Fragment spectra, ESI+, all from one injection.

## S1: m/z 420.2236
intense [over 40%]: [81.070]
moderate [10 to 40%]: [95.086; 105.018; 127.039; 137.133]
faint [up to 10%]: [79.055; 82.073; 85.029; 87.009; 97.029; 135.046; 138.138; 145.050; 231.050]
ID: Ion C19H34NO9+, likely [M+NH4]+ of C19H30O9; structure open. Elutes at 3.6 min.
Peak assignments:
  m/z 145.050 C6H9O4+
  m/z 137.133 C10H17+
  m/z 127.039 C6H7O3+
  m/z 105.018 C3H5O4+
  m/z 97.029 C5H5O2+
  m/z 95.086 C7H11+
  m/z 85.029 C4H5O2+
  m/z 81.070 C6H9+
  m/z 79.055 C6H7+
Possible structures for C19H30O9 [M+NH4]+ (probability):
  C=CC(C)(CCC=C(C)C)OC1OC(COC(=O)CC(=O)O)C(O)C(O)C1O (0.44)
  CC(C)=CCCC(C)=CCOC1OC(COC(=O)CC(=O)O)C(O)C(O)C1O (0.33)
  not listed (0.23)

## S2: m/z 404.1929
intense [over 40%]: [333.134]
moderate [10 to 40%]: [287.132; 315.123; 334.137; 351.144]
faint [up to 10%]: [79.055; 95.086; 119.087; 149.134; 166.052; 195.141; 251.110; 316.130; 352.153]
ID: Ion C18H30NO9+, likely [M+NH4]+ of C18H26O9; structure open. Elutes at 3.1 min.
Peak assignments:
  m/z 351.144 C18H23O7+ (2 H2O + NH3 lost)
  m/z 333.134 C18H21O6+ (H9NO3 lost)
  m/z 315.123 C18H19O5+ (H11NO4 lost)
Possible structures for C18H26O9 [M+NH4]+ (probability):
  O=C(O)CCC1(CCC(=O)O)CCCC(CCC(=O)O)(CCC(=O)O)C1=O (0.17)
  O=C(O)CCC1(CCC(=O)O)CCCC2(CCC(=O)O)CCC(=O)OC12O (0.05)
  O=C(O)CC(CCCC1=CCC(CCCC(CC(=O)O)C(=O)O)O1)C(=O)O (0.05)
  O=C(O)CCC1(CCC(=O)O)CCCC(=O)C1(CCC(=O)O)CCC(=O)O (0.04)
  not listed (0.69)

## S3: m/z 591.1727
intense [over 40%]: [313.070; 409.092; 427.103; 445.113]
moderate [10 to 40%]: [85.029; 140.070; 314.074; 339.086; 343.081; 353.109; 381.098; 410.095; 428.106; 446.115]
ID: Ion C28H31O14+, likely [M+H]+ of C28H30O14; structure open. Likely class: Flavonoids. Elutes at 3.1 min.
Peak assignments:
  m/z 445.113 C22H21O10+
  m/z 427.103 C22H19O9+
  m/z 409.092 C22H17O8+
  m/z 381.098 C21H17O7+
  m/z 353.109 C13H21O11+
  m/z 343.081 C18H15O7+
  m/z 339.086 C19H15O6+
  m/z 313.070 C17H13O6+
  m/z 85.029 C4H5O2+
Possible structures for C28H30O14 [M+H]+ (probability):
  COc1cc(-c2cc(=O)c3c(O)c(C4OC(C)C(O)C(=O)C4OC4OC(C)C(O)C(O)C4O)c(O)cc3o2)ccc1O (in silico) (0.13)
  not listed (0.87)

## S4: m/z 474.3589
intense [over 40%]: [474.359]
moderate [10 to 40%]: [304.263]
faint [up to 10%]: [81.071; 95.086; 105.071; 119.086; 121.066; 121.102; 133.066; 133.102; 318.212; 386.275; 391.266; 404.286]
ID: Ion formula C29H48NO4+; adduct and structure open. Elutes at 4.7 min.
Peak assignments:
  m/z 474.359 C29H48NO4+ (precursor)
  m/z 304.263 C20H34NO+
  m/z 121.102 C9H13+
  m/z 121.066 C8H9O+
  m/z 119.086 C9H11+
  m/z 95.086 C7H11+
  m/z 81.071 C6H9+

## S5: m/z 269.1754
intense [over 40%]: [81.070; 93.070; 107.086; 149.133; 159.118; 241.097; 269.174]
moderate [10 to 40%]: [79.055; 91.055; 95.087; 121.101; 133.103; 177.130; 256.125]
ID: Ion formula C15H25O4+; adduct and structure open. Elutes at 3.9 min.
Peak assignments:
  m/z 269.174 C15H25O4+ (precursor)
  m/z 159.118 C12H15+
  m/z 149.133 C11H17+
  m/z 121.101 C9H13+
  m/z 107.086 C8H11+
  m/z 95.087 C7H11+
  m/z 93.070 C7H9+
  m/z 91.055 C7H7+
  m/z 81.070 C6H9+
  m/z 79.055 C6H7+

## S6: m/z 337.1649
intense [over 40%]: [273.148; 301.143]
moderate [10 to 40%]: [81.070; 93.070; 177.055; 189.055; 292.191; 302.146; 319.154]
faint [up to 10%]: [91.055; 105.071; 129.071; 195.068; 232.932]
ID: Ion C18H25O6+, likely [M+H]+ of C18H24O6; structure open. Elutes at 4.0 min.
Peak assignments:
  m/z 319.154 C18H23O5+ (H2O lost)
  m/z 301.143 C18H21O4+ (2 H2O lost)
  m/z 273.148 C17H21O3+ (CH2O2 + H2O lost)
  m/z 189.055 C11H9O3+
  m/z 177.055 C10H9O3+
  m/z 93.070 C7H9+
  m/z 91.055 C7H7+
  m/z 81.070 C6H9+

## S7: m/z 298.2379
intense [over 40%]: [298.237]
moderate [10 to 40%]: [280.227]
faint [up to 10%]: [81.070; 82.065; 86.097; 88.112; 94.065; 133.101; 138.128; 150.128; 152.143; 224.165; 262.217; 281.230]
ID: Ion C17H32NO3+, likely [M+H]+ of C17H31NO3; structure open. Elutes at 3.3 min.
Peak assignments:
  m/z 298.237 C17H32NO3+ (precursor)
  m/z 280.227 C17H30NO2+ (H2O lost)
  m/z 262.217 C17H28NO+ (2 H2O lost)
  m/z 224.165 C13H22NO2+ (C4H10O lost)
  m/z 152.143 C10H18N+
  m/z 150.128 C10H16N+
  m/z 138.128 C9H16N+
  m/z 133.101 C10H13+
  m/z 94.065 C6H8N+
  m/z 88.112 C5H14N+
  m/z 86.097 C5H12N+
  m/z 82.065 C5H8N+
  m/z 81.070 C6H9+

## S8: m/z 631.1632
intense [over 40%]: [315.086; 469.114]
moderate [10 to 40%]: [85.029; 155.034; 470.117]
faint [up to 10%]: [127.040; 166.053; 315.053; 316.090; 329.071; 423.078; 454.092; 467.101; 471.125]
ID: Ion C28H32NaO15+, likely [M+Na]+ of C28H32O15; structure open. This ion alone may not settle the call. Elutes at 3.2 min.
Peak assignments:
  m/z 469.114 C24H21O10+
  m/z 423.078 C15H19O14+
  m/z 329.071 C10H17O12+
  m/z 315.053 C7H16NaO12+
  m/z 155.034 C7H7O4+
  m/z 85.029 C4H5O2+

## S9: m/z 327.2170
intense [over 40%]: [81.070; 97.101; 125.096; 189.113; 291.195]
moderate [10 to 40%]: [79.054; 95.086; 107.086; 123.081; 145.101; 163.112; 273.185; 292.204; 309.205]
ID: Ion C18H31O5+, likely [M+H]+ of C18H30O5; structure open. Elutes at 3.9 min.
Peak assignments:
  m/z 309.205 C18H29O4+ (H2O lost)
  m/z 292.204 C18H28O3+•
  m/z 291.195 C18H27O3+ (2 H2O lost)
  m/z 273.185 C18H25O2+ (3 H2O lost)
  m/z 189.113 C9H17O4+
  m/z 163.112 C11H15O+
  m/z 145.101 C11H13+
  m/z 125.096 C8H13O+
  m/z 123.081 C8H11O+
  m/z 107.086 C8H11+
  m/z 97.101 C7H13+
  m/z 95.086 C7H11+
  m/z 81.070 C6H9+
  m/z 79.054 C6H7+

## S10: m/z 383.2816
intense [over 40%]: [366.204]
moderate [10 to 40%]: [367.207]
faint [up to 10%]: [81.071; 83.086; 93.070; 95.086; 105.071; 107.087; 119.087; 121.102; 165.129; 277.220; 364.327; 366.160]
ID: Not annotated. Elutes at 4.6 min.

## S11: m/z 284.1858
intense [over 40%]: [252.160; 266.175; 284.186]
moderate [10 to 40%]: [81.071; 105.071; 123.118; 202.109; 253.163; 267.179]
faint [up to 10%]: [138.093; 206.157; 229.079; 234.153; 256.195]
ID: Ion formula C15H26NO4+; adduct and structure open. May be an in-source fragment. Elutes at 3.2 min.
Peak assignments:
  m/z 284.186 C15H26NO4+ (precursor)
  m/z 266.175 C15H24NO3+ (H2O lost)
  m/z 252.160 C14H22NO3+ (CH4O lost)
  m/z 81.071 C6H9+

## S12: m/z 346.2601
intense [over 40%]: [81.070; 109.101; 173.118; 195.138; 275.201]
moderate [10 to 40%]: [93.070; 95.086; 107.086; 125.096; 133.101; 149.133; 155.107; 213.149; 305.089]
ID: Ion C18H36NO5+, likely [M+NH4]+ of C18H32O5; structure open. Likely class: Fatty Acyls. Elutes at 3.6 min.
Peak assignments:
  m/z 275.201 C18H27O2+ (H9NO3 lost)
  m/z 213.149 C12H21O3+
  m/z 173.118 C9H17O3+
  m/z 155.107 C9H15O2+
  m/z 149.133 C11H17+
  m/z 133.101 C10H13+
  m/z 125.096 C8H13O+
  m/z 109.101 C8H13+
  m/z 107.086 C8H11+
  m/z 95.086 C7H11+
  m/z 93.070 C7H9+
  m/z 81.070 C6H9+

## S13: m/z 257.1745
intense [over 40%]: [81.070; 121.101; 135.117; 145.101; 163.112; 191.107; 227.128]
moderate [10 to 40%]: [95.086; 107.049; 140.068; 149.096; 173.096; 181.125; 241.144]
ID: Ion formula C14H25O4+; adduct and structure open. Elutes at 3.5 min.
Peak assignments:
  m/z 241.144 C13H21O4+ (CH4 lost)
  m/z 227.128 C12H19O4+ (C2H6 lost)
  m/z 191.107 C12H15O2+ (C2H10O2 lost)
  m/z 173.096 C12H13O+ (C2H12O3 lost)
  m/z 163.112 C11H15O+ (C3H10O3 lost)
  m/z 145.101 C11H13+
  m/z 135.117 C10H15+
  m/z 121.101 C9H13+
  m/z 107.049 C7H7O+
  m/z 95.086 C7H11+
  m/z 81.070 C6H9+

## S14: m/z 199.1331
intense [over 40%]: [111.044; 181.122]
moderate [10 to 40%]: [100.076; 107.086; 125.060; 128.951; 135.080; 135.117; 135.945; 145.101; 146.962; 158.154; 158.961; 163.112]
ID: Ion C11H19O3+, likely [M+H]+ of C11H18O3; structure open. Elutes at 4.0 min.
Peak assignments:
  m/z 181.122 C11H17O2+ (H2O lost)
  m/z 163.112 C11H15O+ (2 H2O lost)
  m/z 145.101 C11H13+ (3 H2O lost)
  m/z 135.117 C10H15+ (CH2O2 + H2O lost)
  m/z 135.080 C9H11O+ (C2H8O2 lost)
  m/z 125.060 C7H9O2+ (C4H10O lost)
  m/z 111.044 C6H7O2+ (C5H12O lost)
  m/z 107.086 C8H11+ (C3H8O3 lost)

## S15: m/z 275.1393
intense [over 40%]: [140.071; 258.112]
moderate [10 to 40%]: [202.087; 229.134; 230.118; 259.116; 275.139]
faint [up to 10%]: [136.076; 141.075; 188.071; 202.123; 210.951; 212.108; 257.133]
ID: Ion formula C15H19N2O3+; adduct and structure open. Elutes at 3.7 min.
Peak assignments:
  m/z 275.139 C15H19N2O3+ (precursor)
  m/z 258.112 C15H16NO3+ (NH3 lost)
  m/z 230.118 C14H16NO2+ (CH3NO lost)
  m/z 229.134 C14H17N2O+ (CH2O2 lost)
  m/z 212.108 C14H14NO+ (CH5NO2 lost)
  m/z 202.123 C13H16NO+ (C2H3NO2 lost)
  m/z 202.087 C12H12NO2+ (C3H7NO lost)
  m/z 188.071 C11H10NO2+ (C4H9NO lost)
  m/z 140.071 C7H10NO2+
  m/z 136.076 C8H10NO+

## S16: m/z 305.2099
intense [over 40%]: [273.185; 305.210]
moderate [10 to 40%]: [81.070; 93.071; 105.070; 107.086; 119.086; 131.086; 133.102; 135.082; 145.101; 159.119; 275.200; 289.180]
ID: Tentative composition C19H29O3+. Elutes at 4.4 min.
Peak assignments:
  m/z 305.210 C19H29O3+ (precursor)
  m/z 289.180 C18H25O3+ (CH4 lost)
  m/z 275.200 C18H27O2+ (CH2O lost)
  m/z 273.185 C18H25O2+ (CH4O lost)
  m/z 145.101 C11H13+
  m/z 133.102 C10H13+
  m/z 131.086 C10H11+
  m/z 119.086 C9H11+
  m/z 107.086 C8H11+
  m/z 105.070 C8H9+
  m/z 93.071 C7H9+
  m/z 81.070 C6H9+

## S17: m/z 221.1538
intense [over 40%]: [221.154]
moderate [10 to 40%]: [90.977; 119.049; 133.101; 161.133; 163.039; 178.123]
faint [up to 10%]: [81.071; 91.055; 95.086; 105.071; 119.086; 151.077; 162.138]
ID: Ion formula C14H21O2+; adduct and structure open. May be an in-source fragment. Elutes at 4.8 min.
Peak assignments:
  m/z 221.154 C14H21O2+ (precursor)
  m/z 161.133 C12H17+ (C2H4O2 lost)
  m/z 133.101 C10H13+ (C4H8O2 lost)
  m/z 119.086 C9H11+
  m/z 119.049 C8H7O+
  m/z 95.086 C7H11+
  m/z 91.055 C7H7+
  m/z 81.071 C6H9+

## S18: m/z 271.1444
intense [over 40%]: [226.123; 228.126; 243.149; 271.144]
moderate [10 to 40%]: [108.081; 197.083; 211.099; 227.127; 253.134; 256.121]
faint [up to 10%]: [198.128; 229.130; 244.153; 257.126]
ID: Ion C16H19N2O2+, likely [M+H]+ of C16H18N2O2; structure open. Elutes at 4.0 min.
Peak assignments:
  m/z 271.144 C16H19N2O2+ (precursor)
  m/z 256.121 C15H16N2O2+•
  m/z 253.134 C16H17N2O+ (H2O lost)
  m/z 243.149 C15H19N2O+ (CO lost)
  m/z 228.126 C14H16N2O+•
  m/z 226.123 C15H16NO+ (CH3NO lost)
  m/z 211.099 C14H13NO+•
  m/z 198.128 C14H16N+ (C2H3NO2 lost)
  m/z 197.083 C13H11NO+•
  m/z 108.081 C7H10N+

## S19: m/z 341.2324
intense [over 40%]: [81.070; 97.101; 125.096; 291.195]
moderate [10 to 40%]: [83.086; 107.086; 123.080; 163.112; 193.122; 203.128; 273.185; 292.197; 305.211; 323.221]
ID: Ion formula C19H33O5+; adduct and structure open. Elutes at 4.7 min.
Peak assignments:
  m/z 323.221 C19H31O4+ (H2O lost)
  m/z 305.211 C19H29O3+ (2 H2O lost)
  m/z 291.195 C18H27O3+ (CH6O2 lost)
  m/z 273.185 C18H25O2+ (CH8O3 lost)
  m/z 203.128 C10H19O4+
  m/z 193.122 C12H17O2+
  m/z 163.112 C11H15O+
  m/z 125.096 C8H13O+
  m/z 123.080 C8H11O+
  m/z 107.086 C8H11+
  m/z 97.101 C7H13+
  m/z 83.086 C6H11+
  m/z 81.070 C6H9+

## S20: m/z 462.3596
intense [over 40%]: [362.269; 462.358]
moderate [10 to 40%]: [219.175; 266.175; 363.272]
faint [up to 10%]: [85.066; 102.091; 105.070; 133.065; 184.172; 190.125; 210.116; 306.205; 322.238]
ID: Ion C28H48NO4+, likely [M+H]+ of C28H47NO4; structure open. Elutes at 4.5 min.
Peak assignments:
  m/z 462.358 C28H48NO4+ (precursor)
  m/z 362.269 C22H36NO3+
  m/z 322.238 C19H32NO3+
  m/z 306.205 C18H28NO3+
  m/z 266.175 C15H24NO3+
  m/z 219.175 C15H23O+
  m/z 133.065 C9H9O+
  m/z 105.070 C8H9+
  m/z 102.091 C5H12NO+
  m/z 85.066 C5H9O+
Possible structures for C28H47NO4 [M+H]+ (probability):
  CC(C)(C)c1cc(CCC(=O)OCCN2C(C)(C)CC(O)CC2(C)C)cc(C(C)(C)C)c1O (in silico) (0.18)
  CC(C)(C)c1cc(CCC(=O)OC2CC(C)(C)N(CCO)C(C)(C)C2)cc(C(C)(C)C)c1O (0.06)
  CCCCc1cc(CCC(=O)OCCN2C(C)(C)CC(O)CC2(C)C)cc(CCCC)c1O (0.05)
  not listed (0.71)

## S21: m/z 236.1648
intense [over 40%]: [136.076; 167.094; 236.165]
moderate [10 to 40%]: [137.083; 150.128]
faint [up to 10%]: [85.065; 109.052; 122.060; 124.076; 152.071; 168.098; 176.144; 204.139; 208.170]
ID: Ion formula C14H22NO2+; adduct and structure open. Elutes at 3.4 min.
Peak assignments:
  m/z 236.165 C14H22NO2+ (precursor)
  m/z 208.170 C13H22NO+ (CO lost)
  m/z 204.139 C13H18NO+ (CH4O lost)
  m/z 176.144 C12H18N+ (C2H4O2 lost)
  m/z 167.094 C9H13NO2+•
  m/z 152.071 C8H10NO2+ (C6H12 lost)
  m/z 150.128 C10H16N+ (C4H6O2 lost)
  m/z 137.083 C8H11NO+•
  m/z 136.076 C8H10NO+
  m/z 124.076 C7H10NO+
  m/z 122.060 C7H8NO+
  m/z 85.065 C5H9O+

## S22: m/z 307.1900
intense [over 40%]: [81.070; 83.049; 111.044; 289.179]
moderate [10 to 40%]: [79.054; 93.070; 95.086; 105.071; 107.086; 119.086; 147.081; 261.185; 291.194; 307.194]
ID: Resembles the [M+H-2H2O]+ spectrum of FA 18:2;O3 (m/z 293.2111); the precursor differs by +O -H2. 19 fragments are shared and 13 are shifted. That gives C18H27O4+. Treat the relationship as a lead only. Elutes at 4.7 min.
Peak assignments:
  m/z 307.194 C18H27O4+ (precursor)
  m/z 289.179 C18H25O3+ (H2O lost)
  m/z 261.185 C17H25O2+ (CH2O2 lost)
  m/z 147.081 C10H11O+
  m/z 119.086 C9H11+
  m/z 111.044 C6H7O2+
  m/z 107.086 C8H11+
  m/z 95.086 C7H11+
  m/z 93.070 C7H9+
  m/z 83.049 C5H7O+
  m/z 81.070 C6H9+
  m/z 79.054 C6H7+

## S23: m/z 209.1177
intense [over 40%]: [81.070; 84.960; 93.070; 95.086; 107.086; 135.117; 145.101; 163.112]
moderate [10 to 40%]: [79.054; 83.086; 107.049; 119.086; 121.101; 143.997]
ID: Ion formula C12H17O3+; adduct and structure open. Elutes at 3.4 min.
Peak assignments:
  m/z 163.112 C11H15O+ (CH2O2 lost)
  m/z 145.101 C11H13+ (CH2O2 + H2O lost)
  m/z 135.117 C10H15+ (C2H2O3 lost)
  m/z 121.101 C9H13+ (C3H4O3 lost)
  m/z 119.086 C9H11+ (C3H6O3 lost)
  m/z 107.086 C8H11+
  m/z 107.049 C7H7O+
  m/z 95.086 C7H11+
  m/z 93.070 C7H9+
  m/z 83.086 C6H11+
  m/z 81.070 C6H9+
  m/z 79.054 C6H7+

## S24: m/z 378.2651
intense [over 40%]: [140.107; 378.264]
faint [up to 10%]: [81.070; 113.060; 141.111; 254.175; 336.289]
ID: Ion formula C22H36NO4+; adduct and structure open. Elutes at 3.8 min.
Peak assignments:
  m/z 378.264 C22H36NO4+ (precursor)
  m/z 140.107 C8H14NO+

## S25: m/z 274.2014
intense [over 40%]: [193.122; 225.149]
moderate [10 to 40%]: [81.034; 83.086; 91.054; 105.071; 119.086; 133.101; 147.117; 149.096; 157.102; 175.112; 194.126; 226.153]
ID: Ion C14H28NO4+, likely [M+NH4]+ of C14H24O4; structure open. Elutes at 3.8 min.
Peak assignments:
  m/z 225.149 C13H21O3+ (CH7NO lost)
  m/z 193.122 C12H17O2+ (C2H11NO2 lost)
  m/z 175.112 C12H15O+ (C2H13NO3 lost)
  m/z 157.102 C12H13+
  m/z 149.096 C10H13O+
  m/z 147.117 C11H15+
  m/z 133.101 C10H13+
  m/z 119.086 C9H11+
  m/z 91.054 C7H7+
  m/z 83.086 C6H11+
  m/z 81.034 C5H5O+
Possible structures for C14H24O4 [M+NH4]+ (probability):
  methyl 7-(2-methoxy-5-oxocyclopentyl)heptanoate, COC(=O)CCCCCCC1C(=O)CCC1OC (0.21)
  dimethyl (E)-dodec-2-enedioate, COC(=O)C=CCCCCCCCCC(=O)OC (0.09)
  not listed (0.70)

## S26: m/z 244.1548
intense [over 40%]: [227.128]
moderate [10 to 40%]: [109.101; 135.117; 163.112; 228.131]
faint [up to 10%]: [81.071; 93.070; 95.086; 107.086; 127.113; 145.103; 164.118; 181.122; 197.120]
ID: Ion C12H22NO4+, likely [M+NH4]+ of C12H18O4; structure open. Elutes at 3.4 min.
Peak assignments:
  m/z 227.128 C12H19O4+ (NH3 lost)
  m/z 181.122 C11H17O2+ (CH5NO2 lost)
  m/z 163.112 C11H15O+ (CH7NO3 lost)
  m/z 135.117 C10H15+
  m/z 109.101 C8H13+
  m/z 107.086 C8H11+
  m/z 95.086 C7H11+
  m/z 93.070 C7H9+
  m/z 81.071 C6H9+

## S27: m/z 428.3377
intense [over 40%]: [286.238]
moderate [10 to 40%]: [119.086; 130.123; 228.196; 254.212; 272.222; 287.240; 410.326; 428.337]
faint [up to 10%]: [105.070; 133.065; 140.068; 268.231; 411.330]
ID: Tentative composition C24H46NO5+. Elutes at 4.3 min.
Peak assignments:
  m/z 428.337 C24H46NO5+ (precursor)
  m/z 410.326 C24H44NO4+ (H2O lost)
  m/z 286.238 C16H32NO3+
  m/z 272.222 C15H30NO3+
  m/z 254.212 C15H28NO2+
  m/z 228.196 C13H26NO2+
  m/z 133.065 C9H9O+
  m/z 130.123 C7H16NO+
  m/z 119.086 C9H11+
  m/z 105.070 C8H9+

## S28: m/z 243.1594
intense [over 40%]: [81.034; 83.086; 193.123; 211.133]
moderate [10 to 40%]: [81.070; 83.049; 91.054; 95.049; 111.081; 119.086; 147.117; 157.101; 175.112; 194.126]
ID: Ion C13H23O4+, likely [M+H]+ of C13H22O4; structure open. Elutes at 3.6 min.
Peak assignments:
  m/z 211.133 C12H19O3+ (CH4O lost)
  m/z 193.123 C12H17O2+ (CH6O2 lost)
  m/z 175.112 C12H15O+ (CH8O3 lost)
  m/z 157.101 C12H13+ (CH10O4 lost)
  m/z 147.117 C11H15+ (C2H8O4 lost)
  m/z 119.086 C9H11+
  m/z 111.081 C7H11O+
  m/z 95.049 C6H7O+
  m/z 91.054 C7H7+
  m/z 83.086 C6H11+
  m/z 83.049 C5H7O+
  m/z 81.070 C6H9+
  m/z 81.034 C5H5O+

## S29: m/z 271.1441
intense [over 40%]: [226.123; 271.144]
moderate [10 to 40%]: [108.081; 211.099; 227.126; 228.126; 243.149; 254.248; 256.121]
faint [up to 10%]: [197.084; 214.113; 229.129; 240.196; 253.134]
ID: Ion C16H19N2O2+, likely [M+H]+ of C16H18N2O2; structure open. Elutes at 4.5 min.
Peak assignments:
  m/z 271.144 C16H19N2O2+ (precursor)
  m/z 256.121 C15H16N2O2+•
  m/z 253.134 C16H17N2O+ (H2O lost)
  m/z 243.149 C15H19N2O+ (CO lost)
  m/z 228.126 C14H16N2O+•
  m/z 226.123 C15H16NO+ (CH3NO lost)
  m/z 211.099 C14H13NO+•
  m/z 197.084 C13H11NO+•
  m/z 108.081 C7H10N+

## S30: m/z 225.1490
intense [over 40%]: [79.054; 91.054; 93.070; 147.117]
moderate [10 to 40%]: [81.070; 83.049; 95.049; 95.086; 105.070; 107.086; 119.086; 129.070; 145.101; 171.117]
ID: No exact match. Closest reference: Brassylic acid, O=C(O)CCCCCCCCCCCC(=O)O ([M+H-H2O]+ 227.1642), shifted by -2.0157 (-H2). 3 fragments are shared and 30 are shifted. That gives C13H21O3+. The formula is firmer than the structure. Elutes at 4.3 min.
Peak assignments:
  m/z 171.117 C13H15+ (3 H2O lost)
  m/z 147.117 C11H15+ (C2H6O3 lost)
  m/z 145.101 C11H13+ (C2H8O3 lost)
  m/z 129.070 C10H9+ (C3H12O3 lost)
  m/z 119.086 C9H11+
  m/z 107.086 C8H11+
  m/z 105.070 C8H9+
  m/z 95.086 C7H11+
  m/z 95.049 C6H7O+
  m/z 93.070 C7H9+
  m/z 91.054 C7H7+
  m/z 83.049 C5H7O+
  m/z 81.070 C6H9+
  m/z 79.054 C6H7+

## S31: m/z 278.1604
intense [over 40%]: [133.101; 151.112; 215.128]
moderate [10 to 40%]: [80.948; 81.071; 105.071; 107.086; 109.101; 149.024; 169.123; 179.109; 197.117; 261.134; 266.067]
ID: Ion C12H24NO6+, likely [M+NH4]+ of C12H20O6; structure open. Elutes at 3.3 min.
Peak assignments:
  m/z 261.134 C12H21O6+ (NH3 lost)
  m/z 215.128 C11H19O4+ (CH5NO2 lost)
  m/z 197.117 C11H17O3+ (CH7NO3 lost)
  m/z 169.123 C10H17O2+
  m/z 151.112 C10H15O+
  m/z 149.024 C8H5O3+
  m/z 133.101 C10H13+
  m/z 109.101 C8H13+
  m/z 107.086 C8H11+
  m/z 81.071 C6H9+

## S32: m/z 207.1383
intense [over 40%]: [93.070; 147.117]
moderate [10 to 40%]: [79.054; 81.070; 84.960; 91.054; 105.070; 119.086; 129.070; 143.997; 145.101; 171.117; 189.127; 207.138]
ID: Ion formula C13H19O2+; adduct and structure open. Elutes at 4.3 min.
Peak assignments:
  m/z 207.138 C13H19O2+ (precursor)
  m/z 189.127 C13H17O+ (H2O lost)
  m/z 171.117 C13H15+ (2 H2O lost)
  m/z 147.117 C11H15+ (C2H4O2 lost)
  m/z 145.101 C11H13+ (C2H6O2 lost)
  m/z 129.070 C10H9+ (C3H10O2 lost)
  m/z 119.086 C9H11+ (C4H8O2 lost)
  m/z 105.070 C8H9+
  m/z 93.070 C7H9+
  m/z 91.054 C7H7+
  m/z 81.070 C6H9+
  m/z 79.054 C6H7+

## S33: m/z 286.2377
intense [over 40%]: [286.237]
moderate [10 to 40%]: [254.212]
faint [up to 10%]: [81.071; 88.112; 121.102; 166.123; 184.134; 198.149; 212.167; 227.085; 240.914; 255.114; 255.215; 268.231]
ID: Ion formula C16H32NO3+; adduct and structure open. May be an in-source fragment. Elutes at 3.4 min.
Peak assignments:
  m/z 286.237 C16H32NO3+ (precursor)
  m/z 254.212 C15H28NO2+ (CH4O lost)
  m/z 198.149 C11H20NO2+ (C5H12O lost)
  m/z 184.134 C10H18NO2+
  m/z 121.102 C9H13+
  m/z 88.112 C5H14N+
  m/z 81.071 C6H9+

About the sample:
Sample origin: Zea mays
MS platform: Q-Exactive
Preparation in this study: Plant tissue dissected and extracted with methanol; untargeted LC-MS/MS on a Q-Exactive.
Treatment: untreated control
Extract: methanol
Material: corn plant tissue
Title: Corn-Bacillus Interaction V
MassIVE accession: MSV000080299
